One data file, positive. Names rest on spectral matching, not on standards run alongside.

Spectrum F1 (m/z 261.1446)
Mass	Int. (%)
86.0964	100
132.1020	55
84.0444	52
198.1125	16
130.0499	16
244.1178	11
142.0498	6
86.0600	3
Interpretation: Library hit: gamma-Glutamylleucine; C11H20N2O5; [M+H]+; CC(C)CC(N=C(O)CCC(N)C(=O)O)C(=O)O. Isomers are not excluded. RT 2.5 min.
Fragment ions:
- 244.1178 C11H18NO5+ (loss of NH3)
- 198.1125 C10H16NO3+ (loss of CH5NO2)
- 142.0498 C6H8NO3+ (loss of C5H13NO2)
- 132.1020 C6H14NO2+ (loss of C5H7NO3)
- 130.0499 C5H8NO3+ (loss of C6H13NO2)
- 86.0964 C5H12N+ (loss of C6H9NO5)
- 86.0600 C4H8NO+ (loss of C7H13NO4)
- 84.0444 C4H6NO+ (loss of C7H15NO4)

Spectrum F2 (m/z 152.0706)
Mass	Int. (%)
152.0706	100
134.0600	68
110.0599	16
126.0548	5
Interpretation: The ion is C8H10NO2+. Estimated probability 1.00. RT 2.5 min.
Fragment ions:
- 152.0706 C8H10NO2+ precursor
- 134.0600 C8H8NO+ (loss of H2O)
- 126.0548 C6H8NO2+ (loss of C2H2)
- 110.0599 C6H8NO+ (loss of C2H2O)
Possible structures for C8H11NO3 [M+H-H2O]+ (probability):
- pyridoxine, Cc1ncc(CO)c(CO)c1O 30%
- something else 70%

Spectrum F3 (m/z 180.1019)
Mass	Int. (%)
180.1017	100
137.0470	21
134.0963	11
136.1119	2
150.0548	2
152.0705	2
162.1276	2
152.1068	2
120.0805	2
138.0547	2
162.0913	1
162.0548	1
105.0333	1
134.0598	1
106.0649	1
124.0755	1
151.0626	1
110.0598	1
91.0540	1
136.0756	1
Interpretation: C10H14NO2+; most likely C10H13NO2 as [M+H]+. No structure assigned. Class: Pyridines and derivatives. Estimated probability 0.98. RT 2.5 min.
Fragment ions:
- 180.1017 C10H14NO2+ precursor
- 162.0913 C10H12NO+ (loss of H2O)
- 152.1068 C9H14NO+ (loss of CO)
- 152.0705 C8H10NO2+ (loss of C2H4)
- 150.0548 C8H8NO2+ (loss of C2H6)
- 138.0547 C7H8NO2+ (loss of C3H6)
- 137.0470 C7H7NO2+•
- 136.1119 C9H14N+ (loss of CO2)
- 134.0963 C9H12N+ (loss of CH2O2)
- 134.0598 C8H8NO+ (loss of C2H6O)
- 120.0805 C8H10N+ (loss of C2H4O2)
- 106.0649 C7H8N+ (loss of C3H6O2)
- 105.0333 C7H5O+ (loss of C3H9NO)

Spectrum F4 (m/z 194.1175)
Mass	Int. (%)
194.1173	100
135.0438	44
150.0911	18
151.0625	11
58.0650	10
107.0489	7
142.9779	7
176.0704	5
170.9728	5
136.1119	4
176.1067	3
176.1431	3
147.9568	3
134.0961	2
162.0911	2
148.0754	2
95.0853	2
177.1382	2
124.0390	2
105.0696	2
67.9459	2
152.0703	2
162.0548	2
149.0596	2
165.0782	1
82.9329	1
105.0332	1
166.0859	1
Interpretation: C11H16NO2+; most likely C11H15NO2 as [M+H]+. No structure assigned. Estimated probability 0.84. RT 2.5 min.
Fragment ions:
- 194.1173 C11H16NO2+ precursor
- 176.1067 C11H14NO+ (loss of H2O)
- 162.0911 C10H12NO+ (loss of CH4O)
- 151.0625 C8H9NO2+•
- 150.0911 C9H12NO+ (loss of C2H4O)
- 148.0754 C9H10NO+ (loss of C2H6O)
- 136.1119 C9H14N+ (loss of C2H2O2)
- 135.0438 C8H7O2+ (loss of C3H9N)
- 134.0961 C9H12N+ (loss of C2H4O2)
- 124.0390 C6H6NO2+ (loss of C5H10)
- 107.0489 C7H7O+ (loss of C4H9NO)
- 105.0696 C8H9+ (loss of C3H7NO2)
- 95.0853 C7H11+ (loss of C4H5NO2)
- 58.0650 C3H8N+ (loss of C8H8O2)

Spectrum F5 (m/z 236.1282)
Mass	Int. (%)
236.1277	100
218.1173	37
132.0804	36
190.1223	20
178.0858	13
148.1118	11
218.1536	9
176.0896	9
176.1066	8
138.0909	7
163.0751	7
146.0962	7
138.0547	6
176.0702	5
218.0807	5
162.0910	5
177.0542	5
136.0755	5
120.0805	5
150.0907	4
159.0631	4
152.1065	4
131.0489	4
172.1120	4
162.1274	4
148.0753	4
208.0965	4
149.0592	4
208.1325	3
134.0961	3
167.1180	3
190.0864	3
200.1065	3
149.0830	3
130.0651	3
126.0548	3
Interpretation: C13H18NO3+; most likely C13H17NO3 as [M+H]+. No structure assigned. Estimated probability 0.72. RT 2.5 min.
Fragment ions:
- 236.1277 C13H18NO3+ precursor
- 218.1173 C13H16NO2+ (loss of H2O)
- 208.1325 C12H18NO2+ (loss of CO)
- 208.0965 C11H14NO3+ (loss of C2H4)
- 200.1065 C13H14NO+ (loss of 2 H2O)
- 190.1223 C12H16NO+ (loss of CH2O2)
- 190.0864 C11H12NO2+ (loss of C2H6O)
- 178.0858 C10H12NO2+ (loss of C3H6O)
- 177.0542 C10H9O3+ (loss of C3H9N)
- 176.1066 C11H14NO+ (loss of C2H4O2)
- 176.0702 C10H10NO2+ (loss of C3H8O)
- 172.1120 C12H14N+ (loss of CH2O2 + H2O)
- 163.0751 C10H11O2+ (loss of C3H7NO)
- 162.1274 C11H16N+ (loss of C2H2O3)
- 162.0910 C10H12NO+ (loss of C3H6O2)
- 152.1065 C9H14NO+ (loss of C4H4O2)
- 150.0907 C9H12NO+ (loss of C4H6O2)
- 149.0592 C9H9O2+ (loss of C4H9NO)
- 148.1118 C10H14N+ (loss of C3H4O3)
- 148.0753 C9H10NO+ (loss of C4H8O2)
- 146.0962 C10H12N+ (loss of C3H6O3)
- 138.0909 C8H12NO+ (loss of C5H6O2)
- 138.0547 C7H8NO2+ (loss of C6H10O)
- 136.0755 C8H10NO+ (loss of C5H8O2)
- 134.0961 C9H12N+ (loss of C4H6O3)
- 132.0804 C9H10N+ (loss of C4H8O3)
- 131.0489 C9H7O+ (loss of C4H11NO2)
- 130.0651 C9H8N+ (loss of C4H10O3)
- 126.0548 C6H8NO2+ (loss of C7H10O)
- 120.0805 C8H10N+ (loss of C5H8O3)

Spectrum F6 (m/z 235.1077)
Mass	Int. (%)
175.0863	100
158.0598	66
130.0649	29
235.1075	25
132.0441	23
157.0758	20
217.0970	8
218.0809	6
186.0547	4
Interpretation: C12H15N2O3+; most likely C12H14N2O3 as [M+H]+. No structure assigned. Estimated probability 0.93. RT 2.6 min.
Fragment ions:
- 235.1075 C12H15N2O3+ precursor
- 218.0809 C12H12NO3+ (loss of NH3)
- 217.0970 C12H13N2O2+ (loss of H2O)
- 175.0863 C10H11N2O+ (loss of C2H4O2)
- 158.0598 C10H8NO+ (loss of C2H7NO2)
- 157.0758 C10H9N2+ (loss of C2H6O3)
- 132.0441 C8H6NO+ (loss of C4H9NO2)
- 130.0649 C9H8N+ (loss of C3H7NO3)
Possible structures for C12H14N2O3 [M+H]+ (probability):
- COC(=O)C(N)CC1C(=O)Nc2ccccc21 (in silico) 15%
- COC(=O)CC1c2ccccc2NC(=O)C1N 5%
- COC(=O)C1CC2c3ccccc3NOC2N1 5%
- COC(=O)C1CC2(O)c3ccccc3NC2N1 5%
- something else 70%

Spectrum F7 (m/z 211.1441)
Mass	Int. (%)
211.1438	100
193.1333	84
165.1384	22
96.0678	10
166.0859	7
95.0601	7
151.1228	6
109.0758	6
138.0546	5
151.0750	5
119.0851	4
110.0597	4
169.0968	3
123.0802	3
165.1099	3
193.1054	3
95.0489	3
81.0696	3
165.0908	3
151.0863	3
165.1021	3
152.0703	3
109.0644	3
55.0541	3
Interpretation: C11H19N2O2+; most likely C11H18N2O2 as [M+H]+. No structure assigned. Estimated probability 0.86. RT 2.6 min.
Fragment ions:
- 211.1438 C11H19N2O2+ precursor
- 193.1333 C11H17N2O+ (loss of H2O)
- 169.0968 C8H13N2O2+ (loss of C3H6)
- 166.0859 C9H12NO2+ (loss of C2H7N)
- 165.1384 C10H17N2+ (loss of CH2O2)
- 151.1228 C9H15N2+ (loss of C2H4O2)
- 151.0750 C9H11O2+ (loss of C2H8N2)
- 138.0546 C7H8NO2+ (loss of C4H11N)
- 119.0851 C9H11+ (loss of C2H8N2O2)
- 110.0597 C6H8NO+ (loss of C5H11NO)
- 109.0758 C6H9N2+ (loss of C5H10O2)
- 95.0601 C5H7N2+ (loss of C6H12O2)

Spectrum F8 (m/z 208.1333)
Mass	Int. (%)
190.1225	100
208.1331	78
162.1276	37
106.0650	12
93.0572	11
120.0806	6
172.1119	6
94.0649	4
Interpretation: The ion is C12H18NO2+. Estimated probability 1.00. RT 2.6 min.
Fragment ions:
- 208.1331 C12H18NO2+ precursor
- 190.1225 C12H16NO+ (loss of H2O)
- 172.1119 C12H14N+ (loss of 2 H2O)
- 162.1276 C11H16N+ (loss of CH2O2)
- 120.0806 C8H10N+ (loss of C4H8O2)
- 106.0650 C7H8N+ (loss of C5H10O2)
- 93.0572 C6H7N+•

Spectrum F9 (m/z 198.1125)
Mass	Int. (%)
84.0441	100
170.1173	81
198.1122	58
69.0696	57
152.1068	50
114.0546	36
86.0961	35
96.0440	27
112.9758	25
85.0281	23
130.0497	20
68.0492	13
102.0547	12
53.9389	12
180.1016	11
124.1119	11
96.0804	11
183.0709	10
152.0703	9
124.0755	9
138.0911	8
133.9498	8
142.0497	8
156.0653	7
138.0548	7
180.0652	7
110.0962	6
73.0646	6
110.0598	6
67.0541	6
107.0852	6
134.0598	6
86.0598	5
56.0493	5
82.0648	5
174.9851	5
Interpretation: The ion is C10H16NO3+. Estimated probability 1.00. RT 2.4 min.
Fragment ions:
- 198.1122 C10H16NO3+ precursor
- 180.1016 C10H14NO2+ (loss of H2O)
- 170.1173 C9H16NO2+ (loss of CO)
- 156.0653 C7H10NO3+ (loss of C3H6)
- 152.1068 C9H14NO+ (loss of CH2O2)
- 152.0703 C8H10NO2+ (loss of C2H6O)
- 142.0497 C6H8NO3+ (loss of C4H8)
- 138.0911 C8H12NO+ (loss of C2H4O2)
- 138.0548 C7H8NO2+ (loss of C3H8O)
- 134.0598 C8H8NO+ (loss of C2H8O2)
- 130.0497 C5H8NO3+ (loss of C5H8)
- 124.1119 C8H14N+ (loss of C2H2O3)
- 124.0755 C7H10NO+ (loss of C3H6O2)
- 114.0546 C5H8NO2+ (loss of C5H8O)
- 110.0962 C7H12N+ (loss of C3H4O3)
- 110.0598 C6H8NO+ (loss of C4H8O2)
- 107.0852 C8H11+ (loss of C2H5NO3)
- 102.0547 C4H8NO2+ (loss of C6H8O)
- 96.0804 C6H10N+ (loss of C4H6O3)
- 96.0440 C5H6NO+ (loss of C5H10O2)
- 86.0961 C5H12N+ (loss of C5H4O3)
- 86.0598 C4H8NO+ (loss of C6H8O2)
- 85.0281 C4H5O2+ (loss of C6H11NO)
- 84.0441 C4H6NO+ (loss of C6H10O2)
- 82.0648 C5H8N+ (loss of C5H8O3)
- 73.0646 C4H9O+ (loss of C6H7NO2)
- 69.0696 C5H9+ (loss of C5H7NO3)
- 68.0492 C4H6N+ (loss of C6H10O3)
- 67.0541 C5H7+ (loss of C5H9NO3)
- 56.0493 C3H6N+ (loss of C7H10O3)

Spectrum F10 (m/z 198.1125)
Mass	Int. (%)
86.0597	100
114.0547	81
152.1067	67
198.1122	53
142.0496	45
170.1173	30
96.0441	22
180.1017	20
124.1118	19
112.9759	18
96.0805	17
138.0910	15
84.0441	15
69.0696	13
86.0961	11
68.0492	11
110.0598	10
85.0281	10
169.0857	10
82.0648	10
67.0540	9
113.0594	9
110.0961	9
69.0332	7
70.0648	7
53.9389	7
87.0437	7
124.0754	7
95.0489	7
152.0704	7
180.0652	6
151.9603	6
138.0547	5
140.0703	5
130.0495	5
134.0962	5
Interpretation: The ion is C10H16NO3+. Estimated probability 0.99. RT 2.6 min.
Fragment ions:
- 198.1122 C10H16NO3+ precursor
- 180.1017 C10H14NO2+ (loss of H2O)
- 170.1173 C9H16NO2+ (loss of CO)
- 169.0857 C9H13O3+ (loss of CH3N)
- 152.1067 C9H14NO+ (loss of CH2O2)
- 152.0704 C8H10NO2+ (loss of C2H6O)
- 142.0496 C6H8NO3+ (loss of C4H8)
- 140.0703 C7H10NO2+ (loss of C3H6O)
- 138.0910 C8H12NO+ (loss of C2H4O2)
- 138.0547 C7H8NO2+ (loss of C3H8O)
- 134.0962 C9H12N+ (loss of CH2O2 + H2O)
- 130.0495 C5H8NO3+ (loss of C5H8)
- 124.1118 C8H14N+ (loss of C2H2O3)
- 124.0754 C7H10NO+ (loss of C3H6O2)
- 114.0547 C5H8NO2+ (loss of C5H8O)
- 113.0594 C6H9O2+ (loss of C4H7NO)
- 110.0961 C7H12N+ (loss of C3H4O3)
- 110.0598 C6H8NO+ (loss of C4H8O2)
- 96.0805 C6H10N+ (loss of C4H6O3)
- 96.0441 C5H6NO+ (loss of C5H10O2)
- 95.0489 C6H7O+ (loss of C4H9NO2)
- 87.0437 C4H7O2+ (loss of C6H9NO)
- 86.0961 C5H12N+ (loss of C5H4O3)
- 86.0597 C4H8NO+ (loss of C6H8O2)
- 85.0281 C4H5O2+ (loss of C6H11NO)
- 84.0441 C4H6NO+ (loss of C6H10O2)
- 82.0648 C5H8N+ (loss of C5H8O3)
- 70.0648 C4H8N+ (loss of C6H8O3)
- 69.0696 C5H9+ (loss of C5H7NO3)
- 69.0332 C4H5O+ (loss of C6H11NO2)
- 68.0492 C4H6N+ (loss of C6H10O3)
- 67.0540 C5H7+ (loss of C5H9NO3)

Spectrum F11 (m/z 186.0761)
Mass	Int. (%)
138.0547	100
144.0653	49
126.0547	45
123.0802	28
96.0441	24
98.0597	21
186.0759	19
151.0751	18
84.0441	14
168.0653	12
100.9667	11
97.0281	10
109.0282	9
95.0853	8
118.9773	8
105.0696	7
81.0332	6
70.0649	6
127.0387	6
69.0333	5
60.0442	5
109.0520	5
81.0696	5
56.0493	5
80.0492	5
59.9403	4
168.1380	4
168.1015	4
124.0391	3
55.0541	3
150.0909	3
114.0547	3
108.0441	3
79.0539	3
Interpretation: The ion is C8H12NO4+. Estimated probability 1.00. RT 2.6 min.
Fragment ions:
- 186.0759 C8H12NO4+ precursor
- 168.0653 C8H10NO3+ (loss of H2O)
- 144.0653 C6H10NO3+ (loss of C2H2O)
- 138.0547 C7H8NO2+ (loss of CH4O2)
- 127.0387 C6H7O3+ (loss of C2H5NO)
- 126.0547 C6H8NO2+ (loss of C2H4O2)
- 109.0282 C6H5O2+ (loss of C2H7NO2)
- 98.0597 C5H8NO+ (loss of C3H4O3)
- 97.0281 C5H5O2+ (loss of C3H7NO2)
- 96.0441 C5H6NO+ (loss of C3H6O3)
- 95.0853 C7H11+ (loss of CHNO4)
- 84.0441 C4H6NO+ (loss of C4H6O3)
- 81.0696 C6H9+ (loss of C2H3NO4)
- 81.0332 C5H5O+ (loss of C3H7NO3)
- 80.0492 C5H6N+ (loss of C3H6O4)
- 70.0649 C4H8N+ (loss of C4H4O4)
- 69.0333 C4H5O+ (loss of C4H7NO3)
- 60.0442 C2H6NO+ (loss of C6H6O3)
- 56.0493 C3H6N+ (loss of C5H6O4)

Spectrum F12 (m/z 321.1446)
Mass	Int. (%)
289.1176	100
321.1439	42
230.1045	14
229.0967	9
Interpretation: The ion is C16H21N2O5+. Estimated probability 1.00. RT 2.5 min.
Fragment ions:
- 321.1439 C16H21N2O5+ precursor
- 289.1176 C15H17N2O4+ (loss of CH4O)
- 230.1045 C13H14N2O2+•
- 229.0967 C13H13N2O2+ (loss of C3H8O3)

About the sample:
MS platform: Orbitrap Fusion Lumos
Preparation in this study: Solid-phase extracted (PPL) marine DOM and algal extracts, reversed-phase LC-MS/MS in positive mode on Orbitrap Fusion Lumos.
Run details: material: algal extract; method: positive mode, MS2, Orbitrap Fusion Lumos
Dataset: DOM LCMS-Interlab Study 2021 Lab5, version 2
